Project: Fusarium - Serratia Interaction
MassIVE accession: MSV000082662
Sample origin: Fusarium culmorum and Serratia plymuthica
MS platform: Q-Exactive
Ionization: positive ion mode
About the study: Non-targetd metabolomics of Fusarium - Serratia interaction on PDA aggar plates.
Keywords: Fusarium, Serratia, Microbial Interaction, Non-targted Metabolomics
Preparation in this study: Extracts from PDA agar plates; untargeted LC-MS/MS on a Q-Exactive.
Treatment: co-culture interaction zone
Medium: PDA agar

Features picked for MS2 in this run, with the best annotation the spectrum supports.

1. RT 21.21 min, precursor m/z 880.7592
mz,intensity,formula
81.0700,367,C6H9+
83.0857,82,C6H11+
85.1014,178,C6H13+
95.0856,360,C7H11+
97.1011,73,C7H13+
109.1012,238,C8H13+
115.0757,331,C6H11O2+
123.1169,65,C9H15+
135.1172,75,C10H15+
155.1427,71,C10H19O+
551.5015,183,C35H67O4+
577.5202,707,C37H69O4+
581.4781,414,C35H65O6+
607.4937,999,C37H67O6+
Interpretation: Likely formula C53H98O8 ([M+NH4]+, ion C53H102NO8+). (p = 0.96)

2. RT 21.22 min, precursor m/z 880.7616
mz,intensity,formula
81.0701,500,C6H9+
83.0857,254,C6H11+
85.1013,200,C6H13+
93.0700,112,C7H9+
95.0856,623,C7H11+
97.1015,179,C7H13+
109.1013,274,C8H13+
115.0759,373,C6H11O2+
121.1011,102,C9H13+
135.1170,86,C10H15+
551.5038,211,C35H67O4+
577.5182,971,C37H69O4+
581.4783,343,C35H65O6+
607.4939,999,C37H67O6+
Interpretation: Likely formula C53H98O8 ([M+NH4]+, ion C53H102NO8+). (p = 0.95)

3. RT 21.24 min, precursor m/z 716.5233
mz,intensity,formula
81.0701,223,C6H9+
83.0859,38,
91.9154,31,
93.0701,38,
95.0857,221,C7H11+
109.1014,67,C8H13+
123.1166,30,
159.9731,29,
196.0564,31,
360.7143,31,
467.8335,29,
515.2518,31,
575.5036,999,C37H67O4+ (C2H8NO4P lost)
601.5154,45,
Interpretation: PE 34:2, C39H74NO8P, [M+H]+; phosphatidylethanolamine by its class-specific fragments.

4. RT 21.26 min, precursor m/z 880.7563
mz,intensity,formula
81.0701,418,C6H9+
83.0858,248,C6H11+
85.1013,157,C6H13+
93.0699,65,C7H9+
95.0856,516,C7H11+
97.1013,68,C7H13+
109.1012,214,C8H13+
115.0754,380,C6H11O2+
121.1013,80,C9H13+
137.1321,75,C10H17+
551.5035,161,C35H67O4+
577.5199,923,C37H69O4+
581.4758,462,C35H65O6+
607.4942,999,C37H67O6+
Interpretation: Likely formula C53H98O8 ([M+NH4]+, ion C53H102NO8+). Class: Glycerolipids. (p = 0.96)

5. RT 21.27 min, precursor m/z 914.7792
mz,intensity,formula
81.0701,957,C6H9+
83.0857,311,C6H11+
93.0699,439,C7H9+
95.0857,798,C7H11+
107.0856,370,C8H11+
109.1012,451,C8H13+
121.1011,370,C9H13+
135.1169,373,C10H15+
149.1329,289,C11H17+
337.2716,264,C19H38NaO3+
599.5039,999,C37H68NaO4+
601.5183,440,
615.4988,423,C37H68NaO5+
617.5103,309,
Interpretation: Composition C55H105NNaO7+; not identified further. This ion alone may not settle the call. (p = 0.95)

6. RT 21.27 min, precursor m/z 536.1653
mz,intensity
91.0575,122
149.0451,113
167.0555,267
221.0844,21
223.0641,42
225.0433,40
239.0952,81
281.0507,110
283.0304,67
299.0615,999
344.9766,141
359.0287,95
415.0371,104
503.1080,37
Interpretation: No annotation.

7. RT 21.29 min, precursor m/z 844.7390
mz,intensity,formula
79.0546,122,C6H7+
81.0701,502,C6H9+
93.0700,154,C7H9+
95.0856,563,C7H11+
97.1014,123,C7H13+
107.0857,124,C8H11+
109.1012,278,C8H13+
121.1014,137,C9H13+
123.1169,142,C9H15+
135.1168,114,C10H15+
547.4724,999,C35H63O4+
571.4708,189,C37H63O4+
575.5046,213,C37H67O4+
599.5027,424,C39H67O4+
Interpretation: Level 3: TG 50:4 | C53H94O6 | [M+NH4]+. Only the total of carbons and double bonds is known.

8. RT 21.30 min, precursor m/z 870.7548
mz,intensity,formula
79.0545,164,C6H7+
81.0701,642,C6H9+
83.0858,171,C6H11+
93.0700,241,C7H9+
95.0856,588,C7H11+
97.1012,142,C7H13+
107.0856,170,C8H11+
109.1013,323,C8H13+
121.1013,255,C9H13+
123.1169,196,C9H15+
135.1169,202,C10H15+
571.4726,191,C37H63O4+
573.4879,999,C37H65O4+
599.5037,459,C39H67O4+
Interpretation: [M+NH4]+ of TG 52:5, C55H96O6 (rule-based lipid annotation). Sum composition; the individual chains are not resolved.

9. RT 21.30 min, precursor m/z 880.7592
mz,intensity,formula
81.0702,396,C6H9+
83.0857,218,C6H11+
85.1014,187,C6H13+
93.0702,88,C7H9+
95.0857,529,C7H11+
97.1012,85,C7H13+
109.1013,249,C8H13+
115.0756,410,C6H11O2+
121.1012,170,C9H13+
135.1167,78,C10H15+
551.5031,177,C35H67O4+
577.5205,916,C37H69O4+
581.4767,311,C35H65O6+
607.4939,999,C37H67O6+
Interpretation: Likely formula C53H98O8 ([M+NH4]+, ion C53H102NO8+). Class: Glycerolipids. (p = 0.96)

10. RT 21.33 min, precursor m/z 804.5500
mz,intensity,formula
81.0701,168,C6H9+
86.0966,268,C5H12N+
93.1197,41,
95.0856,82,C7H11+
146.9818,999,C2H5NaO4P+
200.7983,38,
243.7913,43,
493.3881,57,
621.4863,516,
745.4763,193,C41H71NaO8P+ (C3H9N lost)
791.4844,48,
804.5474,223,precursor
Interpretation: Likely formula C44H80NO8P ([M+Na]+, ion C44H80NNaO8P+). (p = 0.96)

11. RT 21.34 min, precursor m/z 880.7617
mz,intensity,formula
81.0702,457,C6H9+
83.0857,183,C6H11+
85.1013,97,C6H13+
93.0702,98,C7H9+
95.0857,626,C7H11+
97.1014,104,C7H13+
109.1014,260,C8H13+
115.0756,412,C6H11O2+
121.1015,85,C9H13+
155.1434,99,C10H19O+
551.5059,82,C35H67O4+
577.5182,999,C37H69O4+
581.4774,444,C35H65O6+
607.4941,973,C37H67O6+
Interpretation: Likely formula C53H98O8 ([M+NH4]+, ion C53H102NO8+). (p = 0.96)

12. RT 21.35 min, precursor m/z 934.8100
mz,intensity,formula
79.0547,75,C6H7+
81.0700,457,C6H9+
83.0858,202,C6H11+
93.0699,87,C7H9+
95.0858,411,C7H11+
97.1015,171,C7H13+
107.0855,91,C8H11+
109.1012,253,C8H13+
121.1012,187,C9H13+
135.1172,87,C10H15+
155.1432,157,C10H19O+
265.2532,87,C18H33O+
603.5344,797,C39H71O4+
635.5257,999,C39H71O6+
Interpretation: Likely formula C57H104O8 ([M+NH4]+, ion C57H108NO8+). Class: Glycerolipids. (p = 0.91).
Chance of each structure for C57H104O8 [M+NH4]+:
  CCCCCCCCC=CCCCCCCCC(=O)OCC(COC(=O)CCCCCCCOC(=O)CCCCCCCCC)OC(=O)CCCCCCCC=CCCCCCCCC (in silico) 0.13
  something else 0.87

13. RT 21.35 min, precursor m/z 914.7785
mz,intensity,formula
81.0702,817,C6H9+
83.0857,313,C6H11+
93.0700,409,C7H9+
95.0856,843,C7H11+
107.0857,326,C8H11+
109.1014,485,C8H13+
121.1013,415,C9H13+
135.1170,279,C10H15+
337.2735,328,
599.5036,999,C37H68NaO4+
601.5215,390,
603.5352,294,
615.4957,475,C37H68NaO5+
617.5098,234,C37H70NaO5+
Interpretation: Composition C55H105NNaO7+; not identified further. This ion alone may not settle the call. (p = 0.95)

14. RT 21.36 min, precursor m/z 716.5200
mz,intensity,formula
81.0701,293,C6H9+
83.0859,71,C6H11+
91.0543,36,
95.0857,248,C7H11+
106.9347,34,
109.1010,82,C8H13+
123.1170,63,C9H15+
152.0408,36,
321.9978,30,
575.5028,999,C37H67O4+ (C2H8NO4P lost)
Interpretation: PE 34:2, C39H74NO8P, [M+H]+; phosphatidylethanolamine by its class-specific fragments.

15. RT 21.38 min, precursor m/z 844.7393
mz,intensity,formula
79.0546,140,C6H7+
81.0701,575,C6H9+
83.0858,122,C6H11+
93.0701,207,C7H9+
95.0856,585,C7H11+
97.1012,113,C7H13+
107.0858,130,C8H11+
109.1013,282,C8H13+
121.1012,123,C9H13+
123.1171,158,C9H15+
547.4725,999,C35H63O4+
571.4722,440,C37H63O4+
575.5031,348,C37H67O4+
599.5048,445,C39H67O4+
Interpretation: Level 3: TG 50:4 | C53H94O6 | [M+NH4]+. Only the total of carbons and double bonds is known.

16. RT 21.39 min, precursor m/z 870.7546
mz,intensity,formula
79.0545,167,C6H7+
81.0701,606,C6H9+
83.0857,192,C6H11+
93.0701,256,C7H9+
95.0856,631,C7H11+
107.0857,158,C8H11+
109.1013,321,C8H13+
121.1012,253,C9H13+
135.1170,160,C10H15+
571.4736,219,C37H63O4+
573.4879,999,C37H65O4+
575.5020,169,C37H67O4+
599.5037,404,C39H67O4+
601.5188,185,C39H69O4+
Interpretation: Level 3: TG 52:5 | C55H96O6 | [M+NH4]+.

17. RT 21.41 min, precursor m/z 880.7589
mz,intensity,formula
79.0546,79,C6H7+
81.0702,403,C6H9+
83.0859,288,C6H11+
85.1013,98,C6H13+
95.0857,548,C7H11+
97.1013,95,C7H13+
109.1015,218,C8H13+
115.0757,366,C6H11O2+
121.1012,181,C9H13+
155.1431,156,C10H19O+
551.4974,76,
577.5192,745,C37H69O4+
581.4786,397,C35H65O6+
607.4922,999,C37H67O6+
Interpretation: Likely formula C53H98O8 ([M+NH4]+, ion C53H102NO8+). (p = 0.96)

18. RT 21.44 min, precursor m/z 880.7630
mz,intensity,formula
81.0702,396,C6H9+
83.0856,213,C6H11+
85.1014,89,C6H13+
93.0700,98,C7H9+
95.0856,582,C7H11+
97.1013,166,C7H13+
109.1014,355,C8H13+
115.0753,396,C6H11O2+
121.1016,179,C9H13+
123.1170,92,C9H15+
551.5074,89,C35H67O4+
577.5196,999,C37H69O4+
581.4771,522,C35H65O6+
607.4929,926,C37H67O6+
Interpretation: Likely formula C53H98O8 ([M+NH4]+, ion C53H102NO8+). (p = 0.96)

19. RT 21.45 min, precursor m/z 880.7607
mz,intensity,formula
81.0701,702,C6H9+
83.0856,187,C6H11+
85.1015,183,C6H13+
93.0700,83,C7H9+
95.0856,611,C7H11+
97.1013,205,C7H13+
109.1014,167,C8H13+
115.0755,470,C6H11O2+
135.1175,82,C10H15+
155.1433,93,C10H19O+
551.4984,75,
577.5190,907,C37H69O4+
581.4764,422,C35H65O6+
607.4923,999,C37H67O6+
Interpretation: Likely formula C53H98O8 ([M+NH4]+, ion C53H102NO8+). (p = 0.96)

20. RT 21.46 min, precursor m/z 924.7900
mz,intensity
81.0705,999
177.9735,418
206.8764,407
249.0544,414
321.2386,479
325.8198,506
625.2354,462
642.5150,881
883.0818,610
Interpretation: Unknown.

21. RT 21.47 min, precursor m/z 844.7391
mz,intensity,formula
79.0545,147,C6H7+
81.0701,633,C6H9+
83.0859,153,C6H11+
93.0699,155,C7H9+
95.0856,652,C7H11+
109.1014,373,C8H13+
121.1014,197,C9H13+
123.1168,191,C9H15+
135.1167,145,C10H15+
547.4724,999,C35H63O4+
549.4879,192,C35H65O4+
571.4732,477,C37H63O4+
575.5043,418,C37H67O4+
599.5036,295,C39H67O4+
Interpretation: [M+NH4]+ of TG 50:4, C53H94O6 (rule-based lipid annotation). Only the total of carbons and double bonds is known.

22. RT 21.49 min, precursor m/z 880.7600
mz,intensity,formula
81.0702,362,C6H9+
83.0856,255,C6H11+
85.1014,86,C6H13+
93.0700,135,C7H9+
95.0856,443,C7H11+
97.1014,75,C7H13+
109.1013,277,C8H13+
115.0755,345,C6H11O2+
121.1011,68,C9H13+
123.1170,56,C9H15+
551.5016,62,C35H67O4+
577.5191,936,C37H69O4+
581.4786,413,C35H65O6+
607.4937,999,C37H67O6+
Interpretation: Likely formula C53H98O8 ([M+NH4]+, ion C53H102NO8+). Class: Glycerolipids. (p = 0.96)

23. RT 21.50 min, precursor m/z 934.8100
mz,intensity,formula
79.0546,87,C6H7+
81.0701,473,C6H9+
83.0857,225,C6H11+
91.9094,101,
93.0703,103,C7H9+
95.0855,479,C7H11+
97.1014,195,C7H13+
109.1012,272,C8H13+
121.1014,234,C9H13+
135.1172,190,C10H15+
149.1330,92,C11H17+
155.1430,249,C10H19O+
603.5350,774,C39H71O4+
635.5237,999,C39H71O6+
Interpretation: Likely formula C57H104O8 ([M+NH4]+, ion C57H108NO8+). Class: Glycerolipids. (p = 0.92).
Chance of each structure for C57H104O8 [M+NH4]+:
  CCCCCCCCC=CCCCCCCCC(=O)OCC(COC(=O)CCCCCCCOC(=O)CCCCCCCCC)OC(=O)CCCCCCCC=CCCCCCCCC (in silico) 0.13
  something else 0.87

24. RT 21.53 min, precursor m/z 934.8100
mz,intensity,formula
79.0542,83,C6H7+
81.0701,453,C6H9+
83.0858,235,C6H11+
93.0701,166,C7H9+
95.0857,403,C7H11+
97.1014,229,C7H13+
107.0857,145,C8H11+
109.1014,245,C8H13+
121.1014,175,C9H13+
135.1169,211,C10H15+
155.1432,151,C10H19O+
265.2521,69,C18H33O+
603.5338,753,C39H71O4+
635.5250,999,C39H71O6+
Interpretation: Likely formula C57H104O8 ([M+NH4]+, ion C57H108NO8+). (p = 0.92).
Chance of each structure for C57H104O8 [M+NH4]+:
  CCCCCCCCC=CCCCCCCCC(=O)OCC(COC(=O)CCCCCCCOC(=O)CCCCCCCCC)OC(=O)CCCCCCCC=CCCCCCCCC (in silico) 0.13
  something else 0.87

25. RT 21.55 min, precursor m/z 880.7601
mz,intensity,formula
81.0702,442,C6H9+
83.0858,343,C6H11+
85.1014,160,C6H13+
93.0702,145,C7H9+
95.0857,534,C7H11+
97.1014,89,C7H13+
109.1014,247,C8H13+
115.0755,369,C6H11O2+
121.1013,146,C9H13+
135.1171,80,C10H15+
155.1431,82,C10H19O+
577.5192,936,C37H69O4+
581.4776,438,C35H65O6+
607.4935,999,C37H67O6+
Interpretation: Likely formula C53H98O8 ([M+NH4]+, ion C53H102NO8+). (p = 0.96)

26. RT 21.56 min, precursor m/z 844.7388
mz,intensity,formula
81.0702,820,C6H9+
83.0859,256,C6H11+
93.0701,305,C7H9+
95.0857,999,C7H11+
97.1011,217,C7H13+
107.0857,245,C8H11+
109.1014,483,C8H13+
121.1012,268,C9H13+
135.1170,272,C10H15+
547.4723,952,C35H63O4+
549.4860,349,C35H65O4+
571.4741,806,C37H63O4+
575.5043,576,C37H67O4+
599.5035,444,C39H67O4+
Interpretation: triacylglycerol; TG 50:4; C53H94O6; [M+NH4]+.

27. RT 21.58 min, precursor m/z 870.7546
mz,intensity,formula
81.0701,865,C6H9+
83.0857,276,C6H11+
93.0700,361,C7H9+
95.0856,802,C7H11+
107.0857,264,C8H11+
109.1012,485,C8H13+
121.1013,356,C9H13+
135.1169,283,C10H15+
571.4714,400,C37H63O4+
573.4877,999,C37H65O4+
575.5040,405,C37H67O4+
597.4879,275,C39H65O4+
599.5038,329,C39H67O4+
601.5182,267,C39H69O4+
Interpretation: [M+NH4]+ of TG 52:5, C55H96O6 (rule-based lipid annotation). Only the total of carbons and double bonds is known.

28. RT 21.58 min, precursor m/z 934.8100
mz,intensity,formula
79.0546,55,C6H7+
81.0702,316,C6H9+
83.0857,207,C6H11+
93.0701,116,C7H9+
95.0857,410,C7H11+
97.1013,201,C7H13+
107.0856,65,C8H11+
109.1014,185,C8H13+
121.1008,205,C9H13+
135.1166,175,C10H15+
155.1433,182,C10H19O+
603.5344,617,C39H71O4+
635.4272,56,
635.5249,999,C39H71O6+
Interpretation: Likely formula C57H104O8 ([M+NH4]+, ion C57H108NO8+). (p = 0.92).
Chance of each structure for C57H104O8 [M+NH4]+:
  CCCCCCCCC=CCCCCCCCC(=O)OCC(COC(=O)CCCCCCCOC(=O)CCCCCCCCC)OC(=O)CCCCCCCC=CCCCCCCCC (in silico) 0.13
  something else 0.87

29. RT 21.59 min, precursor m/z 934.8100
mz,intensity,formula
81.0701,441,C6H9+
83.0858,210,C6H11+
93.0701,180,C7H9+
95.0856,498,C7H11+
97.1014,196,C7H13+
107.0854,67,C8H11+
109.1012,163,C8H13+
121.1012,196,C9H13+
127.1116,113,C8H15O+
135.1168,165,C10H15+
155.1431,140,C10H19O+
603.5357,672,C39H71O4+
605.5436,69,
635.5244,999,C39H71O6+
Interpretation: Likely formula C57H104O8 ([M+NH4]+, ion C57H108NO8+). (p = 0.93).
Chance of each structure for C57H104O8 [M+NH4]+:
  CCCCCCCCC=CCCCCCCCC(=O)OCC(COC(=O)CCCCCCCOC(=O)CCCCCCCCC)OC(=O)CCCCCCCC=CCCCCCCCC (in silico) 0.13
  something else 0.87

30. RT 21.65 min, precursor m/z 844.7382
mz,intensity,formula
81.0701,959,C6H9+
83.0857,240,C6H11+
93.0701,261,C7H9+
95.0857,999,C7H11+
107.0858,239,C8H11+
109.1013,494,C8H13+
121.1010,293,C9H13+
123.1169,273,C9H15+
547.4725,765,C35H63O4+
549.4867,420,C35H65O4+
571.4720,888,C37H63O4+
573.4869,243,C37H65O4+
575.5030,652,C37H67O4+
599.5010,310,C39H67O4+
Interpretation: Level 3: TG 50:4 | C53H94O6 | [M+NH4]+. Only the total of carbons and double bonds is known.

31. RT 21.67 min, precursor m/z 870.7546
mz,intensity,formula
79.0545,253,C6H7+
81.0701,756,C6H9+
83.0858,233,C6H11+
93.0700,310,C7H9+
95.0857,714,C7H11+
109.1012,361,C8H13+
121.1013,302,C9H13+
135.1168,254,C10H15+
571.4725,330,C37H63O4+
573.4875,999,C37H65O4+
575.5040,489,C37H67O4+
597.4878,404,C39H65O4+
599.5034,303,C39H67O4+
601.5191,257,C39H69O4+
Interpretation: Level 3: TG 52:5 | C55H96O6 | [M+NH4]+.

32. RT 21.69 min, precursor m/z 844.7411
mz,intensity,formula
81.0701,804,C6H9+
83.0856,333,C6H11+
93.0702,334,C7H9+
95.0856,999,C7H11+
107.0856,257,C8H11+
109.1013,492,C8H13+
121.1014,456,C9H13+
135.1169,263,C10H15+
547.4714,839,C35H63O4+
549.4861,360,C35H65O4+
571.4736,868,C37H63O4+
573.4879,296,C37H65O4+
575.5016,515,C37H67O4+
599.5055,310,C39H67O4+
Interpretation: [M+NH4]+ of TG 50:4, C53H94O6 (rule-based lipid annotation). Sum composition; the individual chains are not resolved.

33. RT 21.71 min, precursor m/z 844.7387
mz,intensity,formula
81.0701,837,C6H9+
83.0856,236,C6H11+
93.0701,324,C7H9+
95.0856,769,C7H11+
109.1012,526,C8H13+
121.1013,297,C9H13+
123.1168,234,C9H15+
545.4606,266,C35H61O4+
547.4727,810,C35H63O4+
549.4873,418,C35H65O4+
571.4726,999,C37H63O4+
573.4875,331,C37H65O4+
575.5029,776,C37H67O4+
599.5031,392,C39H67O4+
Interpretation: [M+NH4]+ of TG 50:4, C53H94O6 (rule-based lipid annotation). Only the total of carbons and double bonds is known.
